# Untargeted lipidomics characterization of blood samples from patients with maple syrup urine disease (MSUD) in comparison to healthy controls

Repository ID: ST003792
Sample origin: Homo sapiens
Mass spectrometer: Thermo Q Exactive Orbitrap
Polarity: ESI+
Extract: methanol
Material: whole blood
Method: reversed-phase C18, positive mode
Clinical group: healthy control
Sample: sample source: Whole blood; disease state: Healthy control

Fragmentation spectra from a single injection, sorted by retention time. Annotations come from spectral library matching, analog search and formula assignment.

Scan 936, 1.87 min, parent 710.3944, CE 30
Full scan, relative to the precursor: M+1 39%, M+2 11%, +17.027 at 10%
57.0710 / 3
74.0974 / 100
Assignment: Unassigned.

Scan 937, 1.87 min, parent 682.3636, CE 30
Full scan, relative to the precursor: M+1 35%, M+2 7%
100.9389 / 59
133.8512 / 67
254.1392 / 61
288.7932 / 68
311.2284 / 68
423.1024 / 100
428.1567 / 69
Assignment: No annotation.

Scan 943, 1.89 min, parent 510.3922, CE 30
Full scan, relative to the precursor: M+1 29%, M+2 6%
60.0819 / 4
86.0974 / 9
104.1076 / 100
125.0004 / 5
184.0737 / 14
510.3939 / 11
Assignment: Main product ions: 184.0737 C5H15NO4P+, 125.0004 C2H6O4P+, 104.1076 C5H14NO+, 86.0974 C5H12N+. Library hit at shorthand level: LPC O-18:0 | C26H56NO6P | [M+H]+. (ether lysophosphatidylcholine)

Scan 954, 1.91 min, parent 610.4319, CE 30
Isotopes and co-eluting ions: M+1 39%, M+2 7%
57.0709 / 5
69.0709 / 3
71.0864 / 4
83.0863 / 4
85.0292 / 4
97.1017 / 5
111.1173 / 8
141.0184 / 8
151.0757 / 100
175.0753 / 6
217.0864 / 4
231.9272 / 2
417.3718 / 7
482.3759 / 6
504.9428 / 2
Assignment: C34H60NO8+; most likely C34H56O8 as [M+NH4]+. No structure assigned. Likely class: Prenol lipids. Confidence 0.98.
Ranked candidates for C34H56O8 [M+NH4]+: Cc1c(OC2OC(C(=O)O)C(O)C(O)C2O)cc2c(c1C)OC(C)(CCCC(C)CCCC(C)CCCC(C)C)CC2 (in silico) 18% | Cc1cc(OC2OC(C(=O)O)C(O)C(O)C2O)c(C)c2c1OC(C)(CCCC(C)CCCC(C)CCCC(C)C)CC2 (in silico) 3% | not listed 79%

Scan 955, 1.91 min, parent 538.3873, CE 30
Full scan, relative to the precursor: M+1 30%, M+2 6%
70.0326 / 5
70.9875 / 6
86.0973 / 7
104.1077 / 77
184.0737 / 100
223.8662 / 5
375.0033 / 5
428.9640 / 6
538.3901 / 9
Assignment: Fragments are those of a lysophosphatidylcholine. Mass fits LPC 19:0, C27H56NO7P, as [M+H]+.

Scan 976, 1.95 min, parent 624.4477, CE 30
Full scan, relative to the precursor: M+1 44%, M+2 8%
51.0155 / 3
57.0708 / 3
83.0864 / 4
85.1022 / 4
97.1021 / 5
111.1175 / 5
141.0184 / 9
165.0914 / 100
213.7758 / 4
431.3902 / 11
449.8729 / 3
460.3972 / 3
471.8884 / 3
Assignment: C35H62NO8+; most likely C35H58O8 as [M+NH4]+. No structure assigned. Likely class: Prenol lipids. Confidence 0.97.
Ranked candidates for C35H58O8 [M+NH4]+: Cc1c(C)c2c(c(C)c1OC1OC(C(=O)O)C(O)C(O)C1O)CCC(C)(CCCC(C)CCCC(C)CCCC(C)C)O2 (in silico) 21% | not listed 79%

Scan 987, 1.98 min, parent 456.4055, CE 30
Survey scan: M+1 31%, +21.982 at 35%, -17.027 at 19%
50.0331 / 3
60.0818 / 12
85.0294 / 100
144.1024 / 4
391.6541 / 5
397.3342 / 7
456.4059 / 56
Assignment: Lipid: CAR 20:0 (C27H53NO4, [M+H]+).

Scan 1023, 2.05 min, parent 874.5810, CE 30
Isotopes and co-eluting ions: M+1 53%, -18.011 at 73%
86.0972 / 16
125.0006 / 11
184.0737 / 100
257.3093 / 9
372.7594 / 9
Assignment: No annotation.

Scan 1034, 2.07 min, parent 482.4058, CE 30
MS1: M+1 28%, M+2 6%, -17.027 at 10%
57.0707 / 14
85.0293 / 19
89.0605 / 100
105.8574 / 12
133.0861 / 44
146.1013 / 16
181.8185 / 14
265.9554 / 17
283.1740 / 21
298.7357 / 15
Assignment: C25H56NO7+; most likely C25H52O7 as [M+NH4]+. No structure assigned. Confidence 0.93.
Ranked candidates for C25H52O7 [M+NH4]+: CCCCCCCCCCCCCOCCOCCOCCOCCOCCOCCO 30% | CCCCCCCCCCCC(C)OCCOCCOCCOCCOCCOCCO (in silico) 4% | CC(C)CCCCCCCCCCOCCOCCOCCOCCOCCOCCO 3% | not listed 63%

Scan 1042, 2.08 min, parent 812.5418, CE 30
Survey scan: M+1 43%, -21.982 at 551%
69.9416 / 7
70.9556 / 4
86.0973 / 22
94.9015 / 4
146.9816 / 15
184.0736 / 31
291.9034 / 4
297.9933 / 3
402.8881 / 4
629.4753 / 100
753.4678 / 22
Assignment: Ion formula C42H80NNaO10P+; adduct and structure open. Likely class: Glycerophospholipids. This ion alone may not settle the call. Confidence 0.97.

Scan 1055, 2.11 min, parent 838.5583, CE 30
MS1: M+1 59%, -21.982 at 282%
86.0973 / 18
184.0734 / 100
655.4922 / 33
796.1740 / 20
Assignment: Ion formula C46H81NO10P+; adduct and structure open. Confidence 0.90.

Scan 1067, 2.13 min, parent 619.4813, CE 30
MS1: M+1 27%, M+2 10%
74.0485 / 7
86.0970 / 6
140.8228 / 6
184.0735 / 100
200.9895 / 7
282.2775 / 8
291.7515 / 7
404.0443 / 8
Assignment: Level 3: SM 28:1;O2 | C33H67N2O6P | [M+H]+.

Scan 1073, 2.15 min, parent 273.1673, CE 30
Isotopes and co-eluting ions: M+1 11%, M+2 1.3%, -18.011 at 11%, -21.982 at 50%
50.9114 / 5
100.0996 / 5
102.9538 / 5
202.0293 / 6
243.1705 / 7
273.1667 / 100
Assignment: Unknown.

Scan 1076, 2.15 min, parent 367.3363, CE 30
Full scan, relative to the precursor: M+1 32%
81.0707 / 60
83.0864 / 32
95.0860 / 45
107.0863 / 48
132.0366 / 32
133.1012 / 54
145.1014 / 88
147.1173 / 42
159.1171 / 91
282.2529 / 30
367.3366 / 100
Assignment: Fragments: 159.1171 C12H15+, 145.1014 C11H13+, 133.1012 C10H13+, 107.0863 C8H11+, 95.0860 C7H11+, 81.0707 C6H9+. Ion formula C27H43+; adduct and structure open. Likely class: Steroids and steroid derivatives. Confidence 0.98.

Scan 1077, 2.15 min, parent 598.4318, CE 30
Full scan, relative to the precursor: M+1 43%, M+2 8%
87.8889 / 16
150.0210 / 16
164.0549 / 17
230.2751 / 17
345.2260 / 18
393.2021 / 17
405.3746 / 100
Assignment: Unassigned.

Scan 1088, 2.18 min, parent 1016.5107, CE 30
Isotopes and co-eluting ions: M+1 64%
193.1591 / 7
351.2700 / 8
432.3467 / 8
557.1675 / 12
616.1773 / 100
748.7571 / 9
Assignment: Unassigned.

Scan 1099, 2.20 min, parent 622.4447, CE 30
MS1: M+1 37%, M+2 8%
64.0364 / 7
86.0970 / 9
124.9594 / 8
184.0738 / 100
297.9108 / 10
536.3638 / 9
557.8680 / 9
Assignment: Lipid: PC 24:0 (C32H64NO8P, [M+H]+).

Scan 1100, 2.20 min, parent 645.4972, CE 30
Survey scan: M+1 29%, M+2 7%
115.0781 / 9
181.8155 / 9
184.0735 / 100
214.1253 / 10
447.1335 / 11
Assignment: Level 3: SM 30:2;O2 | C35H69N2O6P | [M+H]+.

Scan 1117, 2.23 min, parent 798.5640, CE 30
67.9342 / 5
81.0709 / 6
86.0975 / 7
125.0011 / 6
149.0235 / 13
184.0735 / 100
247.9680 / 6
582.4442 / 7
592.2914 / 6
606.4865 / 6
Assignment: Lipid PC 36:4;O (C44H80NO9P, [M+H]+); chains and positions are not fixed. Confidence 0.94.

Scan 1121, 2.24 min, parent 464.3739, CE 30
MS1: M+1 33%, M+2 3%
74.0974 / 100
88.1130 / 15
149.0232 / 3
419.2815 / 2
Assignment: Fragments: 88.1130 C5H14N+, 74.0974 C4H12N+. Best ion formula, uncertain: C28H50NO4+. Confidence 0.78.
